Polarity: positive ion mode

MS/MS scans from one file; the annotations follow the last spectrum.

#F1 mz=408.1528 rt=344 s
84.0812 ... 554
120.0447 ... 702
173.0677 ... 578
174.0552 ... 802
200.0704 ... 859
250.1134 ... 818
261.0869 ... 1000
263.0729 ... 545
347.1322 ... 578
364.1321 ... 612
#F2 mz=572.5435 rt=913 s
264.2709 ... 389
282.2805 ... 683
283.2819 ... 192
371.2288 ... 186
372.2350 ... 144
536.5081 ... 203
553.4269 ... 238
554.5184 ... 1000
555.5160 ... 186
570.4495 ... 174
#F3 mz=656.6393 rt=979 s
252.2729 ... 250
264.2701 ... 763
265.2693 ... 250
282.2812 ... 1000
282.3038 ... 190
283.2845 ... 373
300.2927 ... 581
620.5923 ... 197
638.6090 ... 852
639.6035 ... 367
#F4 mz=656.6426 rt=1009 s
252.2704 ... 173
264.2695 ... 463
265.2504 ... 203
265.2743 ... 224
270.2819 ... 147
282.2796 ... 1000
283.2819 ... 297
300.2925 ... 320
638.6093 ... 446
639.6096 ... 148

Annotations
F1 (408.1528): Ion C20H21F3N3O3+; neutral C20H20F3N3O3, RDBE 11; structure open.
Assigned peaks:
- m/z 250.1134 C13H14F2N3+ (C7H7FO3 lost)
- m/z 84.0812 C5H10N+
F2 (572.5435): Head-group and chain ions give ceramide: Cer 18:1;O2/20:2, C38H71NO3, [M+H-H2O]+.
Assigned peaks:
- m/z 555.5160 C38H67O2+ (NH3 lost)
- m/z 282.2805 C18H36NO+
- m/z 264.2709 C18H34N+
F3 (656.6393): [M+H-H2O]+ of Cer 18:1;O2/26:2, C44H83NO3 (rule-based lipid annotation).
Assigned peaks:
- m/z 639.6035 C44H79O2+ (NH3 lost)
- m/z 300.2927 C18H38NO2+
- m/z 282.2812 C18H36NO+
- m/z 264.2701 C18H34N+
F4 (656.6426): [M+H-H2O]+ of Cer 18:1;O2/26:2, C44H83NO3 (rule-based lipid annotation). Double-bond positions are not determined.
Assigned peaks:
- m/z 300.2925 C18H38NO2+
- m/z 282.2796 C18H36NO+
- m/z 270.2819 C17H36NO+
- m/z 265.2504 C18H33O+
- m/z 264.2695 C18H34N+
- m/z 252.2704 C17H34N+
